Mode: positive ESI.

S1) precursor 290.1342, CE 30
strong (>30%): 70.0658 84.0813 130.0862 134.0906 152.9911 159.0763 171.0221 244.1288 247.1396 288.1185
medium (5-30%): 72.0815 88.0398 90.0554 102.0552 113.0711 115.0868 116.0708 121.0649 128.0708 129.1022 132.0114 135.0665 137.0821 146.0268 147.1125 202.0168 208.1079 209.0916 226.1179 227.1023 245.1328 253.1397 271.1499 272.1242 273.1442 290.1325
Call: Likely formula C11H19N3O6 ([M+H]+, ion C11H20N3O6+). tR 9.1 min.
Peak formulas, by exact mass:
  70.0658 C4H8N+
  72.0815 C4H10N+
  84.0813 C5H10N+
  88.0398 C3H6NO2+
  90.0554 C3H8NO2+
  102.0552 C4H8NO2+
  113.0711 C5H9N2O+
  115.0868 C5H11N2O+
  116.0708 C5H10NO2+
  121.0649 C8H9O+
  128.0708 C6H10NO2+
  129.1022 C6H13N2O+
  130.0862 C6H12NO2+
  147.1125 C6H15N2O2+
  159.0763 C6H11N2O3+
  208.1079 C10H14N3O2+ (loss of CH6O4)
  209.0916 C10H13N2O3+ (loss of CH7NO3)
  227.1023 C10H15N2O4+ (loss of CH5NO2)
  244.1288 C10H18N3O4+ (loss of CH2O2)
  272.1242 C11H18N3O5+ (loss of H2O)
  290.1325 C11H20N3O6+ (precursor)

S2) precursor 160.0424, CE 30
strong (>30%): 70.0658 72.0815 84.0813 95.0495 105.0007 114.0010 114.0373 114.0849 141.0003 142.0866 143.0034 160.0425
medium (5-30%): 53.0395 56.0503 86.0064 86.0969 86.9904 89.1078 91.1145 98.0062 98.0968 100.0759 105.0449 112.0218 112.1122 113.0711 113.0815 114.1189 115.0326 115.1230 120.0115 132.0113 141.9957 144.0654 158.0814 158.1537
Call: Composition C6H10NO2S+; not identified further. Likely class: Carboxylic acids and derivatives. Possibly formed in the source. tR 9.1 min.
Peak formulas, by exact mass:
  53.0395 C4H5+
  56.0503 C3H6N+
  70.0658 C4H8N+ (loss of C2H2O2S)
  72.0815 C4H10N+ (loss of C2O2S)
  84.0813 C5H10N+ (loss of CO2S)
  86.0064 C3H4NS+ (loss of C3H6O2)
  86.9904 C3H3OS+ (loss of C3H7NO)
  95.0495 C6H7O+ (loss of H3NOS)
  98.0062 C4H4NS+ (loss of C2H6O2)
  100.0759 C5H10NO+ (loss of COS)
  105.0007 C3H5O2S+ (loss of C3H5N)
  112.0218 C5H6NS+ (loss of CH4O2)
  114.0010 C4H4NOS+ (loss of C2H6O)
  114.0373 C5H8NS+ (loss of CH2O2)
  120.0115 C3H6NO2S+ (loss of C3H4)
  132.0113 C4H6NO2S+ (loss of C2H4)
  160.0425 C6H10NO2S+ (precursor)

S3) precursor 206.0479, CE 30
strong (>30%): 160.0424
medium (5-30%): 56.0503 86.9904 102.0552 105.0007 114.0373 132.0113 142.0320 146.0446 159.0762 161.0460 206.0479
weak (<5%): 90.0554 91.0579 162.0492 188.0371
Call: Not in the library, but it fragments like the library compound (O=C(O)CC(NC(CS)C(=O)O)C(=O)O) offset by -31.9898 = -O2. Likely C7H11NO4S, observed as [M+H]+. Treat the relationship as a lead only. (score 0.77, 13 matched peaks). tR 9.1 min.
Peak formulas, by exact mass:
  56.0503 C3H6N+
  86.9904 C3H3OS+
  91.0579 C4H11S+
  102.0552 C4H8NO2+
  105.0007 C3H5O2S+
  114.0373 C5H8NS+ (loss of C2H4O4)
  132.0113 C4H6NO2S+ (loss of C3H6O2)
  142.0320 C6H8NOS+ (loss of CH2O2 + H2O)
  160.0424 C6H10NO2S+ (loss of CH2O2)
  206.0479 C7H12NO4S+ (precursor)

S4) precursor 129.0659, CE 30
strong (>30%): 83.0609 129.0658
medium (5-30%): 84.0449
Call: Composition C5H9N2O2+; not identified further. Likely class: Carboxylic acids and derivatives. tR 9.2 min.
Peak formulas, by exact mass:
  83.0609 C4H7N2+ (loss of CH2O2)
  84.0449 C4H6NO+ (loss of CH3NO)
  129.0658 C5H9N2O2+ (precursor)
Structure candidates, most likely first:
  Glutamine, NC(=O)CCC(N)C(=O)O as [M+H-H2O]+, p=0.30
  2-Amino-4-cyanobutanoic acid, N#CCCC(N)C(=O)O as [M+H]+, p=0.17
  5-amino-3,4-dihydro-2H-pyrrole-2-carboxylic acid, NC1=NC(C(=O)O)CC1 as [M+H]+, p=0.06
  none of these, p=0.47

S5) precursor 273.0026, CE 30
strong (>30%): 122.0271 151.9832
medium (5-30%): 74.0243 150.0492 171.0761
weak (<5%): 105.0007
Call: Likely formula C6H12N2O4S3 ([M+H]+, ion C6H13N2O4S3+). Likely class: Carboxylic acids and derivatives. tR 9.2 min.
Peak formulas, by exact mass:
  74.0243 C2H4NO2+
  105.0007 C3H5O2S+
  122.0271 C3H8NO2S+
  151.9832 C3H6NO2S2+
Structure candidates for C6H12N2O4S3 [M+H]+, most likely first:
  Bis(2-amino-2-carboxyethyl)trisulfide, NC(CSSSCC(N)C(=O)O)C(=O)O, p=0.48
  NC(CSSC(S)C(N)C(=O)O)C(=O)O, p=0.03
  NC(CSSCC(N)(S)C(=O)O)C(=O)O, p=0.03
  none of these, p=0.46

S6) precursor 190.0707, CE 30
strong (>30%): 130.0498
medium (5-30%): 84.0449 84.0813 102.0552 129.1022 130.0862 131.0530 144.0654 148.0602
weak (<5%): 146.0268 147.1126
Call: Likely formula C7H11NO5 ([M+H]+, ion C7H12NO5+). tR 9.2 min.
Peak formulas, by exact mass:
  84.0449 C4H6NO+
  84.0813 C5H10N+
  102.0552 C4H8NO2+ (loss of C3H4O3)
  130.0498 C5H8NO3+ (loss of C2H4O2)
  144.0654 C6H10NO3+ (loss of CH2O2)
  148.0602 C5H10NO4+ (loss of C2H2O)
Structure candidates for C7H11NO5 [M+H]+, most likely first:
  N-acetyl-dl-glutamic acid, CC(=O)NC(CCC(=O)O)C(=O)O, p=0.49
  none of these, p=0.51

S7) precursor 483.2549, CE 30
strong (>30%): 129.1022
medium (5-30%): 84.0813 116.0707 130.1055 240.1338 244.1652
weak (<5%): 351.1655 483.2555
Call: Likely formula C21H34N6O7 ([M+H]+, ion C21H35N6O7+). tR 9.2 min.
Peak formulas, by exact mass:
  84.0813 C5H10N+
  116.0707 C5H10NO2+
  129.1022 C6H13N2O+
  240.1338 C11H18N3O3+
  244.1652 C11H22N3O3+
  351.1655 C16H23N4O5+
  483.2555 C21H35N6O7+ (precursor)
Structure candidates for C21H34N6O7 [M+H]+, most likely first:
  NCCCCC(NC(=O)C(CCC(N)=O)NC(=O)C1CCC(=O)N1)C(=O)N1CCCC1C(=O)O (in silico), p=0.20
  none of these, p=0.80

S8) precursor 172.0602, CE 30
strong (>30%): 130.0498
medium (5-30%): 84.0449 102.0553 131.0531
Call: Composition C7H10NO4+; not identified further. Likely class: Carboxylic acids and derivatives. tR 9.2 min.
Peak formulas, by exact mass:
  84.0449 C4H6NO+ (loss of C3H4O3)
  102.0553 C4H8NO2+ (loss of C3H2O2)
  130.0498 C5H8NO3+ (loss of C2H2O)

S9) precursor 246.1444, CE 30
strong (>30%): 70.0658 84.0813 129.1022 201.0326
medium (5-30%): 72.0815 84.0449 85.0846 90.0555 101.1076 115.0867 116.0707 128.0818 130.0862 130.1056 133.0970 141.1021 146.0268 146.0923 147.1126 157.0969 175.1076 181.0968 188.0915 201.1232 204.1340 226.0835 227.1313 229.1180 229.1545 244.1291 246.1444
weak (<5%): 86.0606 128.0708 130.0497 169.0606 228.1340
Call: Likely formula C10H19N3O4 ([M+H]+, ion C10H20N3O4+). Likely class: Carboxylic acids and derivatives. tR 9.2 min.
Peak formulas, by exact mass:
  70.0658 C4H8N+
  72.0815 C4H10N+
  84.0449 C4H6NO+
  84.0813 C5H10N+
  86.0606 C4H8NO+
  90.0555 C3H8NO2+
  101.1076 C5H13N2+
  115.0867 C5H11N2O+
  116.0707 C5H10NO2+
  128.0708 C6H10NO2+
  128.0818 C5H10N3O+
  129.1022 C6H13N2O+
  130.0497 C5H8NO3+
  130.0862 C6H12NO2+
  133.0970 C5H13N2O2+
  141.1021 C7H13N2O+
  146.0923 C5H12N3O2+
  147.1126 C6H15N2O2+ (loss of C4H5NO2)
  157.0969 C7H13N2O2+ (loss of C3H7NO2)
  169.0606 C7H9N2O3+ (loss of C3H11NO)
  175.1076 C7H15N2O3+ (loss of C3H5NO)
  181.0968 C9H13N2O2+ (loss of CH7NO2)
  188.0915 C8H14NO4+ (loss of C2H6N2)
  201.1232 C9H17N2O3+ (loss of CH3NO)
  204.1340 C8H18N3O3+ (loss of C2H2O)
  228.1340 C10H18N3O3+ (loss of H2O)
  229.1180 C10H17N2O4+ (loss of NH3)
  246.1444 C10H20N3O4+ (precursor)

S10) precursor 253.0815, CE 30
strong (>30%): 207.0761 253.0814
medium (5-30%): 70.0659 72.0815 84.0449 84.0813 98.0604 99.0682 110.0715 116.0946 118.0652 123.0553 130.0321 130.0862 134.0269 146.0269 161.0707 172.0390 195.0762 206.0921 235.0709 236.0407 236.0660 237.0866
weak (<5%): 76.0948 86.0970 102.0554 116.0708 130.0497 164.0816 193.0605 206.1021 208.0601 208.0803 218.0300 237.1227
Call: Tentative composition C11H13N2O5+. tR 9.3 min.
Peak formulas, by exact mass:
  70.0659 C4H8N+
  84.0449 C4H6NO+
  84.0813 C5H10N+
  98.0604 C5H8NO+
  102.0554 C4H8NO2+
  116.0708 C5H10NO2+
  118.0652 C8H8N+
  123.0553 C6H7N2O+
  130.0497 C5H8NO3+
  161.0707 C9H9N2O+ (loss of C2H4O4)
  172.0390 C10H6NO2+ (loss of CH7NO3)
  193.0605 C9H9N2O3+ (loss of C2H4O2)
  195.0762 C9H11N2O3+ (loss of C2H2O2)
  207.0761 C10H11N2O3+ (loss of CH2O2)
  208.0601 C10H10NO4+ (loss of CH3NO)
  235.0709 C11H11N2O4+ (loss of H2O)
  253.0814 C11H13N2O5+ (precursor)

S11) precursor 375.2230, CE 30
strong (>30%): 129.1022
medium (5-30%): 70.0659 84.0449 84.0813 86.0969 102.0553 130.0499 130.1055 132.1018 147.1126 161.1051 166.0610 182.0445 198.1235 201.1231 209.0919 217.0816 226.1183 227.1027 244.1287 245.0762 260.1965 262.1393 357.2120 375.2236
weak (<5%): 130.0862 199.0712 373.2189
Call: Likely formula C16H30N4O6 ([M+H]+, ion C16H31N4O6+). tR 9.3 min.
Peak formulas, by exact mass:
  70.0659 C4H8N+
  84.0449 C4H6NO+
  84.0813 C5H10N+
  86.0969 C5H12N+
  102.0553 C4H8NO2+
  129.1022 C6H13N2O+
  130.0499 C5H8NO3+
  130.0862 C6H12NO2+
  132.1018 C6H14NO2+
  147.1126 C6H15N2O2+
  166.0610 C7H8N3O2+
  182.0445 C8H8NO4+
  198.1235 C9H16N3O2+
  199.0712 C8H11N2O4+
  201.1231 C9H17N2O3+
  217.0816 C8H13N2O5+
  226.1183 C10H16N3O3+
  227.1027 C10H15N2O4+
  244.1287 C10H18N3O4+
  260.1965 C12H26N3O3+
  262.1393 C10H20N3O5+

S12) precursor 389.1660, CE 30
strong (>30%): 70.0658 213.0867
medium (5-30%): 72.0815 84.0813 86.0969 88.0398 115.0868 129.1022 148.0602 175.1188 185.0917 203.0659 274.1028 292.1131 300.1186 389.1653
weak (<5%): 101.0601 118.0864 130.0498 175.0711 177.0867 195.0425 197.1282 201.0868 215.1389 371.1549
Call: Likely formula C15H24N4O8 ([M+H]+, ion C15H25N4O8+). tR 9.4 min.
Peak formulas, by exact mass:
  70.0658 C4H8N+
  72.0815 C4H10N+
  84.0813 C5H10N+
  86.0969 C5H12N+
  88.0398 C3H6NO2+
  101.0601 C5H9O2+
  115.0868 C5H11N2O+
  118.0864 C5H12NO2+
  129.1022 C6H13N2O+
  130.0498 C5H8NO3+
  148.0602 C5H10NO4+
  175.0711 C6H11N2O4+
  175.1188 C6H15N4O2+
  177.0867 C6H13N2O4+
  185.0917 C8H13N2O3+
  197.1282 C10H17N2O2+
  201.0868 C8H13N2O4+
  203.0659 C7H11N2O5+
  213.0867 C9H13N2O4+
  215.1389 C10H19N2O3+
  274.1028 C10H16N3O6+
  300.1186 C12H18N3O6+ (loss of C3H7NO2)
  389.1653 C15H25N4O8+ (precursor)
Structure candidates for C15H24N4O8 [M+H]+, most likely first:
  CC(NC(=O)C(CO)NC(=O)C(CC(=O)O)NC(=O)C1CCCN1)C(=O)O (in silico), p=0.12
  none of these, p=0.88

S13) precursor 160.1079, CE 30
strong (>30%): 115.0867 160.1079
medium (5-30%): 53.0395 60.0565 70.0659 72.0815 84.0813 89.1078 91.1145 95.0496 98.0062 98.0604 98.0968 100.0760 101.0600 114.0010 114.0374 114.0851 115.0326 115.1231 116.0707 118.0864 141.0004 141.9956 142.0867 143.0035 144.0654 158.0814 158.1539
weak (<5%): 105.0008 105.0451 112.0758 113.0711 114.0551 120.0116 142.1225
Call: Likely formula C6H13N3O2 ([M+H]+, ion C6H14N3O2+). tR 9.4 min.
Peak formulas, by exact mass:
  53.0395 C4H5+
  70.0659 C4H8N+ (loss of C2H6N2O2)
  72.0815 C4H10N+ (loss of C2H4N2O2)
  84.0813 C5H10N+ (loss of CH4N2O2)
  89.1078 C4H13N2+ (loss of C2HNO2)
  98.0604 C5H8NO+ (loss of CH6N2O)
  100.0760 C5H10NO+ (loss of CH4N2O)
  101.0600 C5H9O2+ (loss of CH5N3)
  113.0711 C5H9N2O+ (loss of CH5NO)
  114.0551 C5H8NO2+ (loss of CH6N2)
  115.0867 C5H11N2O+ (loss of CH3NO)
  116.0707 C5H10NO2+ (loss of CH4N2)
  118.0864 C5H12NO2+ (loss of CH2N2)
  160.1079 C6H14N3O2+ (precursor)

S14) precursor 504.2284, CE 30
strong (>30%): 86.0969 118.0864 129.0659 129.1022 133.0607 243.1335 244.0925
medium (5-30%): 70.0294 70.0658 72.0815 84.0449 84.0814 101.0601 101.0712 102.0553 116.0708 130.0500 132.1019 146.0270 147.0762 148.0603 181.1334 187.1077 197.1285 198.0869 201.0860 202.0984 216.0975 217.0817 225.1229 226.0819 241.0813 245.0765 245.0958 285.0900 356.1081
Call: Likely formula C20H33N5O10 ([M+H]+, ion C20H34N5O10+). tR 9.4 min.
Peak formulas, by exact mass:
  70.0294 C3H4NO+
  70.0658 C4H8N+
  72.0815 C4H10N+
  84.0449 C4H6NO+
  84.0814 C5H10N+
  86.0969 C5H12N+
  101.0601 C5H9O2+
  101.0712 C4H9N2O+
  102.0553 C4H8NO2+
  116.0708 C5H10NO2+
  118.0864 C5H12NO2+
  129.0659 C5H9N2O2+
  129.1022 C6H13N2O+
  130.0500 C5H8NO3+
  132.1019 C6H14NO2+
  133.0607 C4H9N2O3+
  147.0762 C5H11N2O3+
  148.0603 C5H10NO4+
  181.1334 C10H17N2O+
  187.1077 C8H15N2O3+
  197.1285 C10H17N2O2+
  198.0869 C8H12N3O3+
  202.0984 C11H12N3O+
  216.0975 C8H14N3O4+
  217.0817 C8H13N2O5+
  225.1229 C11H17N2O3+
  226.0819 C9H12N3O4+
  243.1335 C11H19N2O4+
  244.0925 C9H14N3O5+
  245.0765 C9H13N2O6+
  356.1081 C14H18N3O8+

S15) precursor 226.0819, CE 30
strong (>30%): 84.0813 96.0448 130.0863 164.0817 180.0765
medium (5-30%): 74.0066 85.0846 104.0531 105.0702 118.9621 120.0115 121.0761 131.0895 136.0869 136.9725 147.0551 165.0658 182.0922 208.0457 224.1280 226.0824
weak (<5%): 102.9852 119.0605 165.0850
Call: Tentative composition C9H12N3O4+. tR 9.4 min.
Peak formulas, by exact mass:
  84.0813 C5H10N+
  96.0448 C5H6NO+
  105.0702 C8H9+
  119.0605 C7H7N2+
  121.0761 C7H9N2+
  130.0863 C6H12NO2+ (loss of C3N2O2)
  136.0869 C7H10N3+ (loss of C2H2O4)
  147.0551 C8H7N2O+ (loss of CH5NO3)
  164.0817 C8H10N3O+ (loss of CH2O3)
  165.0658 C8H9N2O2+ (loss of CH3NO2)
  180.0765 C8H10N3O2+ (loss of CH2O2)
  182.0922 C8H12N3O2+ (loss of CO2)
  226.0824 C9H12N3O4+ (precursor)

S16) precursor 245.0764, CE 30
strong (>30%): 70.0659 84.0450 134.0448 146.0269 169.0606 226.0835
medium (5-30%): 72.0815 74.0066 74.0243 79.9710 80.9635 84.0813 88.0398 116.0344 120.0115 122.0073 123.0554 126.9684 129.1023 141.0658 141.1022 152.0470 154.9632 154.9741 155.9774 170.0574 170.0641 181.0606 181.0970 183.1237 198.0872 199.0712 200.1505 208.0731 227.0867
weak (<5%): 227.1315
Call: Composition C9H13N2O6+; not identified further. tR 9.4 min.
Peak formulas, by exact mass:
  70.0659 C4H8N+
  72.0815 C4H10N+
  74.0243 C2H4NO2+
  84.0450 C4H6NO+
  84.0813 C5H10N+
  88.0398 C3H6NO2+
  116.0344 C4H6NO3+
  123.0554 C6H7N2O+
  129.1023 C6H13N2O+
  134.0448 C4H8NO4+
  141.0658 C6H9N2O2+
  169.0606 C7H9N2O3+ (loss of C2H4O3)
  181.0606 C8H9N2O3+ (loss of CH2O2 + H2O)
  199.0712 C8H11N2O4+ (loss of CH2O2)
Structure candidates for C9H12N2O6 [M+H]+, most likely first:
  PyroGlu-Asp, O=C(O)CC(NC(=O)C1CCC(=O)N1)C(=O)O, p=0.14
  none of these, p=0.86

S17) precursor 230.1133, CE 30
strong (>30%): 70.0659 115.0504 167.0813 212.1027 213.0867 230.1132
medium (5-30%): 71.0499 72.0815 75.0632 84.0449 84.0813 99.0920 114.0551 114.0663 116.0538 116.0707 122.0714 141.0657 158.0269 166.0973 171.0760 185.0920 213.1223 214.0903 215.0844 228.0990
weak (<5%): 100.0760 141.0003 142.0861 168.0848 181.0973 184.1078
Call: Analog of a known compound (Cc1[nH]c(NCCCC(N)C(=O)O)nc1O); mass difference +0.9840, +O -HN. Likely C9H15N3O4, observed as [M+H]+. The scaffold is a hypothesis. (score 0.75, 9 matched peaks). tR 9.4 min.
Peak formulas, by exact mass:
  70.0659 C4H8N+
  71.0499 C4H7O+
  114.0663 C4H8N3O+
  115.0504 C4H7N2O2+
  116.0707 C5H10NO2+
  166.0973 C8H12N3O+ (loss of CH2O2 + H2O)
  167.0813 C8H11N2O2+ (loss of CH5NO2)
  184.1078 C8H14N3O2+ (loss of CH2O2)
  185.0920 C8H13N2O3+ (loss of CH3NO)
  212.1027 C9H14N3O3+ (loss of H2O)
  213.0867 C9H13N2O4+ (loss of NH3)
  230.1132 C9H16N3O4+ (precursor)

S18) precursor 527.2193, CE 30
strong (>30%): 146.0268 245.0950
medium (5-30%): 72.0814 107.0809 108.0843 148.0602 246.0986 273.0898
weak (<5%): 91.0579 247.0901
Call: No confident match or formula. tR 9.5 min.

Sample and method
Organism or sample type: Mus musculus gut microbiota
Acquired on: Thermo Q Exactive Orbitrap
Sample metadata: material: culture medium of fecal microbiota; method: HILIC positive mode; dose: 4 g/L; treatment: 13C-inulin; time: 24 h; matrix: Media
Dataset: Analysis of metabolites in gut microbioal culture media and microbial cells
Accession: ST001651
